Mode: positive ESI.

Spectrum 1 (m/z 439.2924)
strong (>30%): 86.096 [C5H12N+] 183.149 [C10H19N2O+] 211.145 [C11H19N2O2+] 324.228 [C17H30N3O3+] 439.292 [precursor]
medium (5-30%): 116.070 [C5H10NO2+] 212.148 229.154 [C11H21N2O3+] 325.232 326.208 [C16H28N3O4+]
weak (<5%): 98.061 184.150 215.140 230.158 296.233 327.213
Call: Ion C22H39N4O5+, likely [M+H]+ of C22H38N4O5; structure open. Class: Polypeptides. RT = 155 s.
Chance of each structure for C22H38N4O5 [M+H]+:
- CC(C)CC(N)C(=O)N1CCCC1C(=O)NC(CC(C)C)C(=O)N1CCCC1C(=O)O (in silico), p=7%
- CCC(C)C(N)C(=O)N1CCCC1C(=O)NC(CC(C)C)C(=O)N1CCCC1C(=O)O (in silico), p=4%
- CCC(C)C(NC(=O)C1CCCN1C(=O)C(N)CC(C)C)C(=O)N1CCCC1C(=O)O (in silico), p=3%
- not listed, p=86%

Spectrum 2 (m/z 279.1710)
strong (>30%): 86.095 [C5H12N+] 120.081
medium (5-30%): 121.087 166.087 [C9H12NO2+] 167.089 233.165 279.169 [precursor]
weak (<5%): 86.071 93.047 103.053 110.070 115.051 115.094 129.103 130.070 136.076 166.052 169.131 174.015 174.054 183.091 185.103 198.134 204.134 229.133 234.140 234.174 252.061
Call: Tentative: H-Leu-Phe-OH (C15H22N2O3, [M+H]+), CC(C)CC(N)C(=O)NC(Cc1ccccc1)C(=O)O, or a close isomer. Compound class: Organic acids and derivatives / Carboxylic acids and derivatives. RT = 147 s

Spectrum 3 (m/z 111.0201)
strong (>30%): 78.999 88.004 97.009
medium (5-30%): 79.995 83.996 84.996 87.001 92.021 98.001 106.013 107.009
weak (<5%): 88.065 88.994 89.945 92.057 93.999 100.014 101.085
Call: Unassigned. RT = 475 s

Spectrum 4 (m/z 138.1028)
strong (>30%): 138.102 [precursor]
medium (5-30%): 94.060 96.080 [C6H10N+ (loss of CH2N2)] 111.095 122.072 [C6H8N3+ (loss of CH4)]
weak (<5%): 83.060 [C4H7N2+ (loss of C3H5N)]
Call: Ion C7H12N3+, likely [M+H]+ of C7H11N3; structure open. RT = 598 s.
Chance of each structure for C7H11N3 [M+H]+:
- 4-propan-2-ylpyrimidin-2-amine, CC(C)c1ccnc(N)n1, p=7%
- 5-ethyl-6-methylpyrimidin-4-amine, CCc1c(C)ncnc1N, p=4%
- 5-ethyl-1-methylpyrimidin-2-imine, CCc1cnc(=N)n(C)c1, p=3%
- not listed, p=86%

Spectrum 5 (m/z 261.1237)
strong (>30%): 120.080 170.068 [C7H10N2O3+•] 261.124 [precursor]
medium (5-30%): 86.060 114.054 [C5H8NO2+] 121.084 233.126
weak (<5%): 91.053 103.053 110.071 126.043 131.047 136.075 158.033 169.060 171.071 215.117 [C13H15N2O+ (loss of CH2O2)]
Call: C14H16N2O3, [M+H]+: cyclo(Phe-4-Hyp) or an isomer (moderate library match). O=C1NC(Cc2ccccc2)C(=O)N2CC(O)CC12. Class: Organic acids and derivatives / Carboxylic acids and derivatives. RT = 140 s

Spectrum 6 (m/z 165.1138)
strong (>30%): 124.086 [C6H10N3+ (loss of C2H3N)] 165.113 [precursor]
medium (5-30%): 81.044 [C4H5N2+ (loss of C4H8N2)] 83.060 [C4H7N2+ (loss of C4H6N2)] 107.047 [C5H5N3+•] 120.082 121.098 123.092 [C7H11N2+ (loss of CH2N2)] 125.080 132.089 139.127 147.095 148.087 [C8H10N3+ (loss of NH3)]
weak (<5%): 84.056 [C3H6N3+ (loss of C5H7N)] 107.071 109.074 117.951 123.145 150.098
Call: The ion is C8H13N4+. RT = 596 s

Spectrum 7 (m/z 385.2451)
strong (>30%): 215.139 [C10H19N2O3+] 272.162
medium (5-30%): 84.080 [C5H10N+] 86.096 [C5H12N+] 110.070 [C5H8N3+] 127.087 [C6H11N2O+] 129.100 136.076 [C8H10NO+] 155.082 [C7H11N2O2+] 216.140 339.240 [C17H31N4O3+ (loss of CH2O2)] 385.242 [precursor]
weak (<5%): 116.069 120.082 130.089 143.116 169.131 171.110 207.114 217.141 226.159 254.150 268.162 273.165 332.212
Call: Ion C18H33N4O5+, likely [M+H]+ of C18H32N4O5; structure open. Class: Polypeptides. RT = 142 s.
Chance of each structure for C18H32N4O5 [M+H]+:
- CCC(C)C(N)C(=O)NCC(=O)N1CCCC1C(=O)NC(C(=O)O)C(C)C (in silico), p=11%
- CC(C)CC(N)C(=O)NCC(=O)N1CCCC1C(=O)NC(C(=O)O)C(C)C (in silico), p=11%
- not listed, p=78%

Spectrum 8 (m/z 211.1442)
strong (>30%): 211.144 [precursor]
medium (5-30%): 86.096 [C5H12N+] 87.099 98.059 [C5H8NO+]
weak (<5%): 97.993 112.048 114.095 125.965 138.121 140.143 [C9H18N+ (loss of C2HNO2)] 145.013 151.072 152.150 159.992 170.113 184.118 185.167 187.002 192.043 192.115 193.104 194.118 [C11H16NO2+ (loss of NH3)]
Call: Ion C11H19N2O2+, likely [M+H]+ of C11H18N2O2; structure open. RT = 319 s

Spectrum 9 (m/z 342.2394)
strong (>30%): 86.097 [C5H12N+] 183.149 [C10H19N2O+] 211.145 [C11H19N2O2+] 229.156 [C11H21N2O3+] 342.238 [precursor]
medium (5-30%): 129.101 [C6H13N2O+] 184.155 199.180 [C11H23N2O+] 230.155 [C15H20NO+] 245.182
weak (<5%): 84.079 110.070 112.088 115.083 116.070 [C5H10NO2+] 132.103 136.073 165.102 212.160 276.189 279.167 334.739 340.171
Call: [M+H]+ of C17H31N3O4: diprotin A, CCC(C)C(N)C(=O)N1CCCC1C(=O)NC(C(=O)O)C(C)CC, or an isomer much like it. Class: Carboxylic acids and derivatives. RT = 148 s.
Chance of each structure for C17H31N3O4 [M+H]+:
- diprotin A, CCC(C)C(N)C(=O)N1CCCC1C(=O)NC(C(=O)O)C(C)CC, p=19%
- Leu-Pro-Ile, CCC(C)C(NC(=O)C1CCCN1C(=O)C(N)CC(C)C)C(=O)O, p=7%
- Ile-Pro-Leu, CCC(C)C(N)C(=O)N1CCCC1C(=O)NC(CC(C)C)C(=O)O, p=6%
- Leu-Pro-Leu, CC(C)CC(N)C(=O)N1CCCC1C(=O)NC(CC(C)C)C(=O)O, p=5%
- not listed, p=63%

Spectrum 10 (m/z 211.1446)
strong (>30%): 211.144 [precursor]
medium (5-30%): 86.097 [C5H12N+] 154.073 [C7H10N2O2+•] 183.148 [C10H19N2O+ (loss of CO)]
weak (<5%): 98.056 114.092 [C6H12NO+ (loss of C5H7NO)] 130.065 [C9H8N+ (loss of C2H11NO2)] 138.133 147.078 152.067 155.149 165.142 186.965 194.111 200.104 204.838 206.982
Call: [M+H]+ of C11H18N2O2: Cyclo(proline-leucine), CC(C)CC1NC(=O)C2CCCN2C1=O, or an isomer much like it. Class: Carboxylic acids and derivatives. RT = 239 s.
Chance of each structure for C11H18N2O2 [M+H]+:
- Cyclo(proline-leucine), CC(C)CC1NC(=O)C2CCCN2C1=O, p=43%
- CCCCC1NC(=O)C2CCCN2C1=O, p=6%
- not listed, p=51%

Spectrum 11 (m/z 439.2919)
strong (>30%): 86.096 [C5H12N+] 183.149 [C10H19N2O+] 211.144 [C11H19N2O2+] 229.154 [C11H21N2O3+] 324.228 [C17H30N3O3+] 439.291 [precursor]
medium (5-30%): 116.070 [C5H10NO2+] 184.153 212.146 325.230 326.207 [C16H28N3O4+]
weak (<5%): 87.099 98.059 120.079 126.055 215.140 327.208 342.238
Call: Ion C22H39N4O5+, likely [M+H]+ of C22H38N4O5; structure open. Class: Polypeptides. RT = 155 s.
Chance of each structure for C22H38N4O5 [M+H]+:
- CC(C)CC(N)C(=O)N1CCCC1C(=O)NC(CC(C)C)C(=O)N1CCCC1C(=O)O (in silico), p=7%
- CCC(C)C(N)C(=O)N1CCCC1C(=O)NC(CC(C)C)C(=O)N1CCCC1C(=O)O (in silico), p=4%
- CCC(C)C(NC(=O)C1CCCN1C(=O)C(N)CC(C)C)C(=O)N1CCCC1C(=O)O (in silico), p=3%
- not listed, p=86%

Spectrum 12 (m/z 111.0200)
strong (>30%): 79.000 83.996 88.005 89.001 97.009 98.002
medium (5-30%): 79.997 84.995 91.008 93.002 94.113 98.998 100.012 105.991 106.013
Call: No confident match or formula. RT = 466 s

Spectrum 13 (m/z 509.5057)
strong (>30%): 254.248 [C16H32NO+] 271.274 [C16H35N2O+] 282.279 [C18H36NO+] 310.312 [C20H40NO+] 509.508 [precursor]
medium (5-30%): 81.070 [C6H9+] 97.076 [C5H9N2+] 207.143 226.217 [C14H28NO+] 228.214 244.255 253.267 254.316 255.252 281.291 283.283 299.305 [C18H39N2O+] 300.305 307.140 311.312 327.340 [C20H43N2O+] 328.338 341.070 351.265 407.207 491.490 [C32H63N2O+ (loss of H2O)] 507.296
weak (<5%): 107.966
Call: Ion C32H65N2O2+, likely [M+H]+ of C32H64N2O2; structure open. Class: Fatty Acyls. RT = 560 s.
Chance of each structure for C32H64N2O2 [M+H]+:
- N-[2-(tetradecanoylamino)ethyl]hexadecanamide, CCCCCCCCCCCCCCCC(=O)NCCNC(=O)CCCCCCCCCCCCC, p=50%
- not listed, p=50%

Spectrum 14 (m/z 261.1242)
strong (>30%): 120.081 261.125 [precursor]
medium (5-30%): 86.060 [C4H8NO+] 114.054 [C5H8NO2+] 121.082 170.068 [C7H10N2O3+•]
weak (<5%): 84.080 [C5H10N+] 85.028 [C4H5O2+] 86.095 103.044 110.072 115.056 126.043 129.103 [C6H13N2O+] 131.050 [C9H7O+] 152.055 157.100 158.100 168.083 169.058 171.071 175.116 178.110 188.109 190.126 201.117 233.125 256.176
Call: The ion is C14H17N2O3+. Class: Carboxylic acids and derivatives. RT = 141 s

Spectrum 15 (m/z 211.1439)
strong (>30%): 211.144 [precursor]
medium (5-30%): 86.097 [C5H12N+] 98.058 183.150 [C10H19N2O+ (loss of CO)]
weak (<5%): 84.956 87.083 89.061 113.071 [C5H9N2O+ (loss of C6H10O)] 113.088 114.091 [C6H12NO+ (loss of C5H7NO)] 121.075 [C7H9N2+ (loss of C4H10O2)] 137.073 138.119 153.067 [C7H9N2O2+ (loss of C4H10)] 155.155 [C9H19N2+ (loss of C2O2)] 165.112 167.153 168.139 [C10H18NO+ (loss of HNCO)] 174.140 184.151 194.112 195.042
Call: The ion is C11H19N2O2+. Class: Carboxylic acids and derivatives. RT = 182 s.
Chance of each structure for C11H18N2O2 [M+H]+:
- Cyclo(proline-leucine), CC(C)CC1NC(=O)C2CCCN2C1=O, p=9%
- CCCCC1NC(=O)C2CCCN2C1=O, p=6%
- not listed, p=85%

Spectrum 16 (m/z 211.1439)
strong (>30%): 211.144 [precursor]
medium (5-30%): 86.095 [C5H12N+] 98.061 [C5H8NO+] 114.091 [C6H12NO+ (loss of C5H7NO)]
weak (<5%): 108.081 [C7H10N+] 117.070 [C9H9+ (loss of C2H10N2O2)] 125.965 138.116 154.081 155.151 168.133 181.096 [C9H13N2O2+ (loss of C2H6)] 183.143 192.990
Call: Ion C11H19N2O2+, likely [M+H]+ of C11H18N2O2; structure open. RT = 290 s

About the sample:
Study organism: Homo sapiens
Mass spectrometer: maXis
Preparation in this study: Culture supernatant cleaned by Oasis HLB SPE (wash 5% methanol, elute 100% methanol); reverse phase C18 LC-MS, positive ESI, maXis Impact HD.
Material: culture supernatant
Medium: reinforced clostridial medium
Extract: SPE, 100% methanol elution
Method: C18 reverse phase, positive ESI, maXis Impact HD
Strain: Rhodococcus erythropolis SK121
Setting: aerobic
Dataset: HMP cultures full set
Tags: bacteria, cultures, gut
Repository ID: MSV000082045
